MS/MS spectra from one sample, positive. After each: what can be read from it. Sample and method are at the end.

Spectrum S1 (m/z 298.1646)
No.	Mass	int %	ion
1	298.1639	34	precursor
2	281.1382	33	C15H21O5+
3	280.1541	100	C15H22NO4+
4	263.1277	35	C15H19O4+
5	262.1432	20	C15H20NO3+
6	245.1413	47	C15H19NO2+•
7	245.1170	14	C15H17O3+
8	235.1331	19	C14H19O3+
9	217.1463	10	C14H19NO+•
10	217.1225	18	C14H17O2+
11	203.1068	7	C13H15O2+
12	196.1334	9	C11H18NO2+
13	175.1118	7	C12H15O+
14	162.0914	8	C10H12NO+
15	141.0546	17	C7H9O3+
16	133.1013	7	C10H13+
17	111.0446	7	C6H7O2+
18	109.1015	21	C8H13+
What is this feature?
Ion formula C15H24NO5+; adduct and structure open. Confidence 1.00. RT 325 s.

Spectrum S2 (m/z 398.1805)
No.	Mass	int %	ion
1	381.1524	81
2	363.1812	47
3	363.1437	100	C19H23O7+
4	345.1702	100
5	345.1327	57	C19H21O6+
6	335.1485	54	C18H23O6+
7	327.1594	56
8	317.1749	48
9	317.1383	77	C18H21O5+
10	299.1644	42
11	299.1278	48	C18H19O4+
12	289.1435	35	C17H21O4+
13	271.1334	27	C17H19O3+
14	257.1178	27	C16H17O3+
15	243.1385	30	C16H19O2+
16	173.0961	40	C12H13O+
17	120.0811	38
18	86.0970	35
What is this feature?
Ion formula C19H28NO8+; adduct and structure open. Confidence 0.98. RT 327 s.

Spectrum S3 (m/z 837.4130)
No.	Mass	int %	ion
1	837.4164	26	precursor
2	435.2367	11
3	401.2555	19
4	316.1654	45	C17H22N3O3+
5	282.1809	29	C14H24N3O3+
6	277.1187	19
7	267.1489	23	C17H19N2O+
8	249.1239	13	C13H17N2O3+
9	244.0935	16
10	227.0661	17	C9H11N2O5+
11	211.1441	55	C11H19N2O2+
12	191.1183	11	C11H15N2O+
13	183.1493	47	C10H19N2O+
14	169.0971	100	C8H13N2O2+
15	141.1021	46	C7H13N2O+
16	120.0810	99	C8H10N+
17	86.0970	39	C5H12N+
18	84.0447	9	C4H6NO+
Identity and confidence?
C41H57N8O11+; most likely C41H56N8O11 as [M+H]+. No structure assigned. Confidence 0.94. RT 327 s.

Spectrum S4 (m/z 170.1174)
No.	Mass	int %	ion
1	170.1174	67	precursor
2	153.0909	17	C9H13O2+
3	152.1067	14	C9H14NO+
4	142.1227	31	C8H16NO+
5	135.0805	41	C9H11O+
6	125.0962	85	C8H13O+
7	124.1122	52	C8H14N+
8	111.0806	6	C7H11O+
9	109.1015	10	C8H13+
10	107.0858	96	C8H11+
11	100.1125	12	C6H14N+
12	100.0761	6	C5H10NO+
13	97.1016	100	C7H13+
14	93.0704	19	C7H9+
15	86.0606	13	C4H8NO+
16	83.0861	52	C6H11+
17	81.0704	13	C6H9+
18	79.0548	39	C6H7+
Best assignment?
Ion formula C9H16NO2+; adduct and structure open. Possibly formed in the source. Confidence 1.00. RT 329 s.

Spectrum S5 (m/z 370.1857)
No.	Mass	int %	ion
1	370.1911	33
2	353.1591	63	C18H25O7+
3	335.1489	100	C18H23O6+
4	335.1116	33
5	317.1383	60	C18H21O5+
6	307.1534	38	C17H23O5+
7	307.1173	20	C16H19O6+
8	299.1275	18	C18H19O4+
9	293.1381	17	C16H21O5+
10	289.1433	62	C17H21O4+
11	289.1072	23	C16H17O5+
12	275.1283	20	C16H19O4+
13	271.1326	35	C17H19O3+
14	261.1487	20	C16H21O3+
15	243.1381	23	C16H19O2+
16	229.1223	17	C15H17O2+
17	145.1010	17	C11H13+
18	86.0970	23
Best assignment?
Ion formula C18H28NO7+; adduct and structure open. Confidence 1.00. RT 329 s.

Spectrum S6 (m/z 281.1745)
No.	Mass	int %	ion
1	281.1752	100	precursor
2	263.1646	38	C16H23O3+
3	263.1283	11
4	245.1172	6
5	235.1687	6	C15H23O2+
6	235.1328	6	C14H19O3+
7	221.9913	11
8	221.1170	4	C13H17O3+
9	217.1225	8	C14H17O2+
10	203.1068	4	C13H15O2+
11	179.1070	3	C11H15O2+
12	175.1120	4	C12H15O+
13	165.0913	4	C10H13O2+
14	161.0958	4	C11H13O+
15	151.0756	5	C9H11O2+
16	147.0806	3	C10H11O+
17	123.0805	4	C8H11O+
18	109.0653	3	C7H9O+
What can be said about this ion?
C16H25O4+; most likely C16H24O4 as [M+H]+. No structure assigned. Confidence 0.82. RT 333 s.

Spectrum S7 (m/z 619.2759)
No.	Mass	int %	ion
1	619.2698	13	precursor
2	601.2661	100	C33H37N4O7+
3	557.2758	59	C32H37N4O5+
4	515.2645	4
5	480.2141	4
6	436.2230	53	C25H30N3O4+
7	435.2173	4
8	418.2125	4
9	407.1842	5
10	406.1747	6
11	348.1703	7	C21H22N3O2+
12	315.1347	4
13	136.0755	3
14	129.1024	5	C6H13N2O+
15	120.0811	7	C8H10N+
16	101.0714	4
17	86.0970	18	C5H12N+
18	84.0814	3
What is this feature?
C33H39N4O8+; most likely C33H38N4O8 as [M+H]+. No structure assigned. Likely class: Tetrapyrroles and derivatives. Confidence 0.98. RT 334 s.

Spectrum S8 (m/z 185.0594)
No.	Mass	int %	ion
1	185.0596	79	precursor
2	162.0073	10
3	157.0648	100	C11H9O+
4	143.9968	12
5	143.0492	51	C10H7O+
6	139.1115	5
7	129.0700	59	C10H9+
8	128.0622	13	C10H8+•
9	125.0961	9
10	125.0602	5
11	121.1014	8
12	120.9810	8
13	115.0545	18	C9H7+
14	107.0858	9
15	102.9706	14
16	97.0653	4
17	93.0702	6
18	84.9603	57
Which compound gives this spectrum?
Ion formula C12H9O2+; adduct and structure open. Confidence 1.00. RT 335 s.

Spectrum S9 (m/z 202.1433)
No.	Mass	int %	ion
1	171.1018	3
2	170.1176	100	C9H16NO2+
3	157.1224	3
4	153.0910	20	C9H13O2+
5	152.1070	12	C9H14NO+
6	152.0791	2
7	142.1227	14	C8H16NO+
8	135.0806	24	C9H11O+
9	125.0963	49	C8H13O+
10	124.1122	12	C8H14N+
11	111.0807	2
12	107.0859	33	C8H11+
13	97.1016	36	C7H13+
14	93.0705	6	C7H9+
15	83.0862	12	C6H11+
16	81.0706	3
17	79.0548	9	C6H7+
Best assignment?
C10H20NO3+; most likely C10H19NO3 as [M+H]+. No structure assigned. Likely class: Fatty Acyls. Confidence 0.99. RT 335 s.
Candidates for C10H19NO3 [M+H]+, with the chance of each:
  0.42 methyl 9-amino-9-oxononanoate, COC(=O)CCCCCCCC(N)=O
  0.03 10-amino-10-oxodecanoic acid, NC(=O)CCCCCCCCC(=O)O
  0.03 8-amino-3,6-dimethyl-8-oxooctanoic acid, CC(CCC(C)CC(=O)O)CC(N)=O
  0.52 none of these

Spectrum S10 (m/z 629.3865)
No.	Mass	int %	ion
1	498.2931	12	C23H40N5O7+
2	470.2950	8
3	399.2241	7	C18H31N4O6+
4	385.2085	15	C17H29N4O6+
5	286.1390	12
6	270.1813	7	C13H24N3O3+
7	229.1184	15	C10H17N2O4+
8	225.1598	4	C12H21N2O2+
9	201.1236	12	C9H17N2O3+
10	183.1132	5	C9H15N2O2+
11	171.1129	5	C8H15N2O2+
12	157.0974	10	C7H13N2O2+
13	143.1181	4	C7H15N2O+
14	132.1021	4	C6H14NO2+
15	129.1025	19	C6H13N2O+
16	120.0807	7	C8H10N+
17	86.0970	100	C5H12N+
18	84.0814	5	C5H10N+
Identity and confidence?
C29H53N6O9+; most likely C29H52N6O9 as [M+H]+. No structure assigned. Confidence 0.99. RT 337 s.

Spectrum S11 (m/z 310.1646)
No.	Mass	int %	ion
1	310.1676	21	precursor
2	293.1376	16	C16H21O5+
3	292.1562	5
4	275.1282	11	C16H19O4+
5	257.1174	4	C16H17O3+
6	247.1329	9	C15H19O3+
7	233.1176	5	C14H17O3+
8	229.1215	7	C15H17O2+
9	210.1125	17	C11H16NO3+
10	209.1045	21	C11H15NO3+•
11	208.0967	32	C11H14NO3+
12	192.1020	9	C11H14NO2+
13	191.0937	18	C11H13NO2+•
14	190.0855	5	C11H12NO2+
15	124.0759	17	C7H10NO+
16	123.0681	100	C7H9NO+•
17	122.0603	42	C7H8NO+
18	94.0657	7	C6H8N+
What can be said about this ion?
Ion formula C16H24NO5+; adduct and structure open. Confidence 0.99. RT 338 s.

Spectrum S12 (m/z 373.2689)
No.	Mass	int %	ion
1	373.2686	15	precursor
2	228.1594	2
3	182.1541	3
4	146.1176	9	C7H16NO2+
5	132.1021	4
6	100.1125	100	C6H14N+
7	86.0970	9	C5H12N+
Identity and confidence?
C19H37N2O5+; most likely C19H36N2O5 as [M+H]+. No structure assigned. Confidence 0.93. RT 339 s.

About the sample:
Source given for the study: environmental samples
Acquired on: Q Exactive
Sample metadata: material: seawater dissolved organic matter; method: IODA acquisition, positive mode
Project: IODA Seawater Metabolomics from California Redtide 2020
